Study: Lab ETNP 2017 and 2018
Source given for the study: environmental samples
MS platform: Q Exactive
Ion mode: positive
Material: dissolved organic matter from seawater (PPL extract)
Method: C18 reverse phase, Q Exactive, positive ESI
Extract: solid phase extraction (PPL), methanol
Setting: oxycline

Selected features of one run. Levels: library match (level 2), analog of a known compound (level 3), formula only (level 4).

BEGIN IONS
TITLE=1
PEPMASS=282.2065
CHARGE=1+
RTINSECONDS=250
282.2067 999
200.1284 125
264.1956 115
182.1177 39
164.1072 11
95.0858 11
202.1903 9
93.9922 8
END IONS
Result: Ion formula C16H28NO3+; adduct and structure open.
Peaks: 282.2067: precursor; 264.1956: C16H26NO2+; 200.1284: C10H18NO3+; 182.1177: C10H16NO2+; 164.1072: C10H14NO+; 95.0858: C7H11+; 93.9922: C4NO2+

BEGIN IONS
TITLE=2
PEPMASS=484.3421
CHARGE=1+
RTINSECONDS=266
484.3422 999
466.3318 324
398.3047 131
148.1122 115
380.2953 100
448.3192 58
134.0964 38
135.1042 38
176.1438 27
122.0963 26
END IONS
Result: Ion formula C30H46NO4+; adduct and structure open.
Peaks: 484.3422: precursor; 466.3318: C30H44NO3+; 398.3047: C26H40NO2+; 380.2953: C26H38NO+; 176.1438: C12H18N+; 148.1122: C10H14N+; 135.1042: C9H13N+•; 134.0964: C9H12N+; 122.0963: C8H12N+

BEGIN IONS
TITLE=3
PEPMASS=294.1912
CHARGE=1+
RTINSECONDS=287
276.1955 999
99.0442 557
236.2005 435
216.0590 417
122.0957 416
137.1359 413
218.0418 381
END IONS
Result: No annotation.

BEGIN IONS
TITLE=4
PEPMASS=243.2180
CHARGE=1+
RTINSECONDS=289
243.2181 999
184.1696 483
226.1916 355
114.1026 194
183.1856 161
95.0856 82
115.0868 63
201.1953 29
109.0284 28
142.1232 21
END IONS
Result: Ion C12H27N4O+, likely [M+H]+ of C12H26N4O; structure open.
Peaks: 243.2181: precursor; 226.1916: C12H24N3O+; 201.1953: C11H25N2O+; 184.1696: C11H22NO+; 183.1856: C11H23N2+; 142.1232: C8H16NO+; 115.0868: C5H11N2O+; 114.1026: C5H12N3+; 95.0856: C7H11+

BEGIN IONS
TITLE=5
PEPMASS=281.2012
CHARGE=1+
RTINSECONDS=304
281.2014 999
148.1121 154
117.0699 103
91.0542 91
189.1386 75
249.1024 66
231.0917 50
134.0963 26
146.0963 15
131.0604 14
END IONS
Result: Ion C19H25N2+, likely [M+H]+ of C19H24N2; structure open.
Peaks: 281.2014: precursor; 189.1386: C12H17N2+; 148.1121: C10H14N+; 146.0963: C10H12N+; 134.0963: C9H12N+; 131.0604: C8H7N2+; 117.0699: C9H9+; 91.0542: C7H7+
Ranked candidates for C19H24N2 [M+H]+: 2,5-dibenzyl-1-methylpiperazine, CN1CC(Cc2ccccc2)NCC1Cc1ccccc1 (in silico) 11%; 3,5-dibenzyl-1-methylpiperazine, CN1CC(Cc2ccccc2)NC(Cc2ccccc2)C1 8%; something else 81%

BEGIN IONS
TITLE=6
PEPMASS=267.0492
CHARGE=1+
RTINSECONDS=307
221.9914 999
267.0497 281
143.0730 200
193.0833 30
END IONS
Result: Ion C12H16BrN2+, likely [M+H]+ of C12H15BrN2; structure open. Class: Indoles and derivatives.
Peaks: 267.0497: precursor; 221.9914: C10H9BrN+; 143.0730: C10H9N+•
Ranked candidates for C12H15BrN2 [M+H]+: 5-Bromo-DMT, CN(C)CCc1c[nH]c2ccc(Br)cc12 48%; 2-(6-bromo-1H-indol-3-yl)-N,N-dimethylethanamine, CN(C)CCc1c[nH]c2cc(Br)ccc12 6%; something else 46%

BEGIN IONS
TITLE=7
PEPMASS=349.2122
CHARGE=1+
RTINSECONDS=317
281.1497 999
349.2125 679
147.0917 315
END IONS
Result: Ion formula C19H29N2O4+; adduct and structure open.
Peaks: 349.2125: precursor; 281.1497: C14H21N2O4+; 147.0917: C9H11N2+

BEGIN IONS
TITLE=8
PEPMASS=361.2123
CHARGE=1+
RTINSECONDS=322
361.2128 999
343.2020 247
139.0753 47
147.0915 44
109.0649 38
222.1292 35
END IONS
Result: Ion C20H29N2O4+, likely [M+H]+ of C20H28N2O4; structure open.
Peaks: 361.2128: precursor; 343.2020: C20H27N2O3+; 147.0915: C9H11N2+; 139.0753: C8H11O2+; 109.0649: C7H9O+

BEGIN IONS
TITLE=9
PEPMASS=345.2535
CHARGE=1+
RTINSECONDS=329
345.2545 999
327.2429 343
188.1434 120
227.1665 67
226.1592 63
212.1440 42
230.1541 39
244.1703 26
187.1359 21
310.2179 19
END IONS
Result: Ion C21H33N2O2+, likely [M+H]+ of C21H32N2O2; structure open.
Peaks: 345.2545: precursor; 327.2429: C21H31N2O+; 310.2179: C21H28NO+; 244.1703: C16H22NO+; 230.1541: C15H20NO+; 227.1665: C16H21N+•; 226.1592: C16H20N+; 212.1440: C15H18N+; 188.1434: C13H18N+

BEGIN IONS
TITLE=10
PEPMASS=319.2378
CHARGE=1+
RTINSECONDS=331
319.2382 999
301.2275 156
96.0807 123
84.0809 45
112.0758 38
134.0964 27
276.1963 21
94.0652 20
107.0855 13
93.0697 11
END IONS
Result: Ion formula C19H31N2O2+; adduct and structure open.
Peaks: 319.2382: precursor; 301.2275: C19H29N2O+; 276.1963: C17H26NO2+; 134.0964: C9H12N+; 112.0758: C6H10NO+; 107.0855: C8H11+; 96.0807: C6H10N+; 94.0652: C6H8N+; 93.0697: C7H9+; 84.0809: C5H10N+

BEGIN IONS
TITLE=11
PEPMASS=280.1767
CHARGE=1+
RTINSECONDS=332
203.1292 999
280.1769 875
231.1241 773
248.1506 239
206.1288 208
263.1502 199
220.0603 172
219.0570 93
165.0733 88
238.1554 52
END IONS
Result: Ion C13H22N5O2+, likely [M+H]+ of C13H21N5O2; structure open.
Peaks: 280.1769: precursor; 263.1502: C13H19N4O2+; 248.1506: C12H18N5O+; 238.1554: C12H20N3O2+; 231.1241: C12H15N4O+; 206.1288: C11H16N3O+; 203.1292: C11H15N4+

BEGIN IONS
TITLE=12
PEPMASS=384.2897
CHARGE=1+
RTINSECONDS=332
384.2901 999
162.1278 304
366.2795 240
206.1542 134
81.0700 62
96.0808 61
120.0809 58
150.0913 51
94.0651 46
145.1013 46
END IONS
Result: Ion formula C25H38NO2+; adduct and structure open.
Peaks: 384.2901: precursor; 366.2795: C25H36NO+; 206.1542: C13H20NO+; 162.1278: C11H16N+; 150.0913: C9H12NO+; 145.1013: C11H13+; 120.0809: C8H10N+; 96.0808: C6H10N+; 94.0651: C6H8N+; 81.0700: C6H9+

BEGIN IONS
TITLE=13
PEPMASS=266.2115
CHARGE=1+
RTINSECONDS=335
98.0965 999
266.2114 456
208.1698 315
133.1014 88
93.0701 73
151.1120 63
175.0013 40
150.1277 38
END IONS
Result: Ion formula C16H28NO2+; adduct and structure open.
Peaks: 266.2114: precursor; 208.1698: C13H22NO+; 151.1120: C10H15O+; 133.1014: C10H13+; 98.0965: C6H12N+; 93.0701: C7H9+

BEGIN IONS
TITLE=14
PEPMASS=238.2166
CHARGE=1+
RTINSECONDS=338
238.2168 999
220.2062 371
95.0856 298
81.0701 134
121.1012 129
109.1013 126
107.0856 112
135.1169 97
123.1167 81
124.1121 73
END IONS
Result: Ion formula C15H28NO+; adduct and structure open.
Peaks: 238.2168: precursor; 220.2062: C15H26N+; 135.1169: C10H15+; 124.1121: C8H14N+; 123.1167: C9H15+; 121.1012: C9H13+; 109.1013: C8H13+; 107.0856: C8H11+; 95.0856: C7H11+; 81.0701: C6H9+

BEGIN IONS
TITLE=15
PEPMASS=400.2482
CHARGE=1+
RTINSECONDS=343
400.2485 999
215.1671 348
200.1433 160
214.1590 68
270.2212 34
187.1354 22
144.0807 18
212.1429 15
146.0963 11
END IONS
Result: Tentative composition C24H34NO4+.
Peaks: 400.2485: precursor; 270.2212: C19H28N+; 215.1671: C15H21N+•; 214.1590: C15H20N+; 212.1429: C15H18N+; 200.1433: C14H18N+; 144.0807: C10H10N+

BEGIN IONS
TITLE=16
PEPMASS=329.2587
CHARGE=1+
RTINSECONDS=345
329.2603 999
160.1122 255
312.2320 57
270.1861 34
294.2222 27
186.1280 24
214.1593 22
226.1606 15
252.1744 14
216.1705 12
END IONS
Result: Tentative composition C21H33N2O+.
Peaks: 329.2603: precursor; 312.2320: C21H30NO+; 294.2222: C21H28N+; 270.1861: C18H24NO+; 252.1744: C18H22N+; 214.1593: C15H20N+; 186.1280: C13H16N+; 160.1122: C11H14N+

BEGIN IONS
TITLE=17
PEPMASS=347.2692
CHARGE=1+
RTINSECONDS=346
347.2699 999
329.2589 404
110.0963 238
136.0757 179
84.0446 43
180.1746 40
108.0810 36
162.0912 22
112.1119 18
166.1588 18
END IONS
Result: Ion formula C21H35N2O2+; adduct and structure open.
Peaks: 347.2699: precursor; 329.2589: C21H33N2O+; 180.1746: C12H22N+; 166.1588: C11H20N+; 162.0912: C10H12NO+; 136.0757: C8H10NO+; 112.1119: C7H14N+; 110.0963: C7H12N+; 108.0810: C7H10N+; 84.0446: C4H6NO+

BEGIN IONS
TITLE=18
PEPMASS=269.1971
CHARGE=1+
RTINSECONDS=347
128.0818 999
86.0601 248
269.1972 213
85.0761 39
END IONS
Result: Tentative composition C13H25N4O2+.
Peaks: 269.1972: precursor; 128.0818: C5H10N3O+; 86.0601: C4H8NO+

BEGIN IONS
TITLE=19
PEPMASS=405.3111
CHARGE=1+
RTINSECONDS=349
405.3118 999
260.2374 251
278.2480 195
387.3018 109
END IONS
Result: Ion formula C24H41N2O3+; adduct and structure open.
Peaks: 405.3118: precursor; 387.3018: C24H39N2O2+; 278.2480: C18H32NO+; 260.2374: C18H30N+

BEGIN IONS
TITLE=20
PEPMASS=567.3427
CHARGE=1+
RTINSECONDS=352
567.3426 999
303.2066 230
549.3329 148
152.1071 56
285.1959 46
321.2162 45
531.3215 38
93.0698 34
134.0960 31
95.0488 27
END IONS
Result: Tentative composition C33H47N2O6+.
Peaks: 567.3426: precursor; 549.3329: C33H45N2O5+; 531.3215: C33H43N2O4+; 321.2162: C18H29N2O3+; 303.2066: C18H27N2O2+; 285.1959: C18H25N2O+; 152.1071: C9H14NO+; 134.0960: C9H12N+; 95.0488: C6H7O+; 93.0698: C7H9+

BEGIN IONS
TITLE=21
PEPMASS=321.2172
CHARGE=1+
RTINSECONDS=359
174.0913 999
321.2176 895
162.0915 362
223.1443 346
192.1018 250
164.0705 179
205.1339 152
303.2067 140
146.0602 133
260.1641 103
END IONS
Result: Ion C18H29N2O3+, likely [M+H]+ of C18H28N2O3; structure open.
Peaks: 321.2176: precursor; 303.2067: C18H27N2O2+; 260.1641: C16H22NO2+; 223.1443: C12H19N2O2+; 205.1339: C12H17N2O+; 192.1018: C11H14NO2+; 174.0913: C11H12NO+; 164.0705: C9H10NO2+; 162.0915: C10H12NO+; 146.0602: C9H8NO+

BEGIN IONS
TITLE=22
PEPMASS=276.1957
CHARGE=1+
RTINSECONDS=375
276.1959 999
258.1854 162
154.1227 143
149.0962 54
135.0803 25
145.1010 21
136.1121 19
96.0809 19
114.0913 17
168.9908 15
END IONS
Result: Ion C17H26NO2+, likely [M+H]+ of C17H25NO2; structure open.
Peaks: 276.1959: precursor; 258.1854: C17H24NO+; 154.1227: C9H16NO+; 149.0962: C10H13O+; 145.1010: C11H13+; 136.1121: C9H14N+; 135.0803: C9H11O+; 114.0913: C6H12NO+; 96.0809: C6H10N+
Ranked candidates for C17H25NO2 [M+H]+: Magellanine, CC1=CC(=O)C23CC4CN(C)CCC4C2C(O)CC3C1 12%; CC1=CC(=O)C23CCCN(C)CC=CC2C(O)CC3C1 4%; something else 84%

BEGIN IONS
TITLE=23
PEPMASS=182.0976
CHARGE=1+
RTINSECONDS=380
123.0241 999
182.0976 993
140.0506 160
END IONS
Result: Ion C10H13FNO+, likely [M+H]+ of C10H12FNO; structure open. Class: Benzene and substituted derivatives.
Peaks: 182.0976: precursor; 140.0506: C7H7FNO+; 123.0241: C7H4FO+
Ranked candidates for C10H12FNO [M+H]+: 2-fluoro-N-propylbenzamide, CCCNC(=O)c1ccccc1F 30%; 4-fluoro-N-propylbenzamide, CCCNC(=O)c1ccc(F)cc1 10%; something else 60%

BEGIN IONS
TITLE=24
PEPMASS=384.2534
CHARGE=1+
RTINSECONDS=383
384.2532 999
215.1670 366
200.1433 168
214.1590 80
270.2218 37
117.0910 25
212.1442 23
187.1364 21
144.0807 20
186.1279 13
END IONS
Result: Ion formula C24H34NO3+; adduct and structure open.
Peaks: 384.2532: precursor; 270.2218: C19H28N+; 215.1670: C15H21N+•; 214.1590: C15H20N+; 212.1442: C15H18N+; 200.1433: C14H18N+; 144.0807: C10H10N+; 117.0910: C6H13O2+

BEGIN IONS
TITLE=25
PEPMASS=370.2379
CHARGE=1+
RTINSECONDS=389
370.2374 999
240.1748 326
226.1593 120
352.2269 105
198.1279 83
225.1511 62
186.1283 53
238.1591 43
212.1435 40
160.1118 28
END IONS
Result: Ion formula C23H32NO3+; adduct and structure open.
Peaks: 370.2374: precursor; 352.2269: C23H30NO2+; 240.1748: C17H22N+; 238.1591: C17H20N+; 226.1593: C16H20N+; 225.1511: C16H19N+•; 212.1435: C15H18N+; 198.1279: C14H16N+; 186.1283: C13H16N+; 160.1118: C11H14N+

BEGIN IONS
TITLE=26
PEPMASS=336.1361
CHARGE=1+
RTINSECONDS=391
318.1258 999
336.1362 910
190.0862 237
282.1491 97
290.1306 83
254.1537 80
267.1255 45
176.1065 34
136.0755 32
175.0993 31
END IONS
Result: Ion C18H23ClNO3+, likely [M+H]+ of C18H22ClNO3; structure open.
Peaks: 336.1362: precursor; 318.1258: C18H21ClNO2+; 290.1306: C17H21ClNO+; 282.1491: C18H20NO2+; 254.1537: C17H20NO+; 190.0862: C11H12NO2+

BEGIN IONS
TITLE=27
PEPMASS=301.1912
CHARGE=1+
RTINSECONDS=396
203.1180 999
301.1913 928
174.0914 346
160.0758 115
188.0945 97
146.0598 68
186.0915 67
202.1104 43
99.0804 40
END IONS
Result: Ion formula C18H25N2O2+; adduct and structure open.
Peaks: 301.1913: precursor; 203.1180: C12H15N2O+; 186.0915: C12H12NO+; 174.0914: C11H12NO+; 160.0758: C10H10NO+; 146.0598: C9H8NO+

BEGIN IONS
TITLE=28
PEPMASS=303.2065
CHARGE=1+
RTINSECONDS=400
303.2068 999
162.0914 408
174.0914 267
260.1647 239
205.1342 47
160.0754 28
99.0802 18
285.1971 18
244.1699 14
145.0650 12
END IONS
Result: Ion C18H27N2O2+, likely [M+H]+ of C18H26N2O2; structure open. Class: Indoles and derivatives.
Peaks: 303.2068: precursor; 285.1971: C18H25N2O+; 260.1647: C16H22NO2+; 205.1342: C12H17N2O+; 174.0914: C11H12NO+; 162.0914: C10H12NO+; 160.0754: C10H10NO+; 99.0802: C6H11O+

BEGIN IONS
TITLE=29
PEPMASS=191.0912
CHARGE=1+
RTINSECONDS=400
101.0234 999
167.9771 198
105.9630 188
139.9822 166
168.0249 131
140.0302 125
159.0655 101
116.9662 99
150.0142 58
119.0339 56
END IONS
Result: Ion C8H15O5+, likely [M+H]+ of C8H14O5; structure open.
Peaks: 159.0655: C7H11O4+; 119.0339: C4H7O4+; 101.0234: C4H5O3+
Ranked candidates for C8H14O5 [M+H]+: 4-(3-methoxypropoxy)-4-oxobutanoic acid, COCCCOC(=O)CCC(=O)O 49%; 4-(2-methoxypropoxy)-4-oxobutanoic acid, COC(C)COC(=O)CCC(=O)O 7%; 4-(4-hydroxybutoxy)-4-oxobutanoic acid, O=C(O)CCC(=O)OCCCCO 6%; something else 38%

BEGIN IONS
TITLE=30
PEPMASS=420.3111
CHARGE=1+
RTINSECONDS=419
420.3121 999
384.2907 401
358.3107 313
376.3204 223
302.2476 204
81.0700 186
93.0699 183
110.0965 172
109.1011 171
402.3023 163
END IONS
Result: Ion formula C25H42NO4+; adduct and structure open.
Peaks: 420.3121: precursor; 384.2907: C25H38NO2+; 376.3204: C24H42NO2+; 358.3107: C24H40NO+; 302.2476: C20H32NO+; 110.0965: C7H12N+; 109.1011: C8H13+; 93.0699: C7H9+; 81.0700: C6H9+

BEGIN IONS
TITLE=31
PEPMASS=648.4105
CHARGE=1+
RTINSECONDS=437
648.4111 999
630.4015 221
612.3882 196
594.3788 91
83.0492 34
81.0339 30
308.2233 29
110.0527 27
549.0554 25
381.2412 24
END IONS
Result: Tentative composition C36H58NO9+.
Peaks: 648.4111: precursor; 630.4015: C36H56NO8+; 612.3882: C36H54NO7+; 594.3788: C36H52NO6+; 381.2412: C25H33O3+; 308.2233: C18H30NO3+; 83.0492: C5H7O+; 81.0339: C5H5O+
Ranked candidates for C36H57NO9 [M+H]+: COC1C(O)CCC(CC(C)C2CCCC=CCC(C)=CCC3OC(O)(C(=O)C(=O)N4CCCCC4C(=O)O2)C(C)CC3C)C1O 24%; something else 76%

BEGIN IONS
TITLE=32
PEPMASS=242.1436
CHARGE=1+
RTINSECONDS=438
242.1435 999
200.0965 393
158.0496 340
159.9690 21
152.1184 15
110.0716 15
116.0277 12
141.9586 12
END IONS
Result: [M+H]+, C10H19N5S, CSc1nc(NC(C)C)nc(NC(C)C)n1, Prometryn [level 2] Stereochemistry is not determined. Class: Triazines.
Peaks: 242.1435: precursor; 200.0965: C7H14N5S+; 152.1184: C8H14N3+; 116.0277: C3H6N3S+; 110.0716: C5H8N3+

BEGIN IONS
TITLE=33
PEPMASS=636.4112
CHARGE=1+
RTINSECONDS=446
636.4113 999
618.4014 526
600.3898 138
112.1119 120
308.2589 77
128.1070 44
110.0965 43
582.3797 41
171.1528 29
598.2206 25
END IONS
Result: Best formula C35H57NO9 as [M+H]+; not identified further.
Peaks: 636.4113: precursor; 618.4014: C35H56NO8+; 600.3898: C35H54NO7+; 582.3797: C35H52NO6+; 308.2589: C19H34NO2+; 128.1070: C7H14NO+; 112.1119: C7H14N+; 110.0965: C7H12N+

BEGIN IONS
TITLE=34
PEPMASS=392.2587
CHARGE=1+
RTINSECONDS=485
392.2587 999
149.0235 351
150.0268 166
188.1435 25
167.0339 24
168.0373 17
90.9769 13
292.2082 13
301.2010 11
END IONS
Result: Not annotated.

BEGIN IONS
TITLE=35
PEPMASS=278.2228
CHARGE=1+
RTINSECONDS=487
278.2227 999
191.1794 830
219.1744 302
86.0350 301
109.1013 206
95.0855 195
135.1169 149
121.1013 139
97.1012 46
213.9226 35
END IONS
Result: Tentative composition C16H28N3O+.
Peaks: 278.2227: precursor; 219.1744: C15H23O+; 191.1794: C14H23+; 135.1169: C10H15+; 121.1013: C9H13+; 109.1013: C8H13+; 97.1012: C7H13+; 95.0855: C7H11+

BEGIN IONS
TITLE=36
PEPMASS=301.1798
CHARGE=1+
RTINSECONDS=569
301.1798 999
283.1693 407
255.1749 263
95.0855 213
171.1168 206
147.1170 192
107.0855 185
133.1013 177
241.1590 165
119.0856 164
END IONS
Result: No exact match. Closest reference: 7-hydroxy-1,4a-dimethyl-9-oxo-7-propan-2-yl-2,3,4,4b,5,6,10,10a-octahydrophenanthrene-1-carboxylic acid, CC(C)C1(O)C=C2C(=O)CC3C(C)(C(=O)O)CCCC3(C)C2CC1 ([M+H-H2O]+ 317.2111), shifted by -16.0313 (-CH4). 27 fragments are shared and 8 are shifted. Ion formula C19H25O3+. The scaffold is a hypothesis.
Peaks: 301.1798: precursor; 283.1693: C19H23O2+; 255.1749: C18H23O+; 171.1168: C13H15+; 147.1170: C11H15+; 133.1013: C10H13+; 119.0856: C9H11+; 107.0855: C8H11+; 95.0855: C7H11+

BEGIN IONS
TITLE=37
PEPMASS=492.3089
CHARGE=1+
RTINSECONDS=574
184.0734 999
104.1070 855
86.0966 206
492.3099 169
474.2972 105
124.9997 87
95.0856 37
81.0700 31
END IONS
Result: [M+H]+ of LPC 16:2, C24H46NO7P (rule-based lipid annotation). Double-bond position and branching are not determined.
Peaks: 492.3099: precursor; 474.2972: C24H45NO6P+; 184.0734: C5H15NO4P+; 124.9997: C2H6O4P+; 104.1070: C5H14NO+; 86.0966: C5H12N+

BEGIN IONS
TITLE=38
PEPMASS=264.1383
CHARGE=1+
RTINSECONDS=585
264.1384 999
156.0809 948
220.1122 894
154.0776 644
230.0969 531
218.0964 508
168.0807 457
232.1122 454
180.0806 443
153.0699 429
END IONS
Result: Formula only (level 4): ion C18H18NO+; adduct uncertain.
Peaks: 264.1384: precursor; 232.1122: C17H14N+; 230.0969: C17H12N+; 220.1122: C16H14N+; 218.0964: C16H12N+; 180.0806: C13H10N+; 168.0807: C12H10N+; 156.0809: C11H10N+; 154.0776: C12H10+•; 153.0699: C12H9+
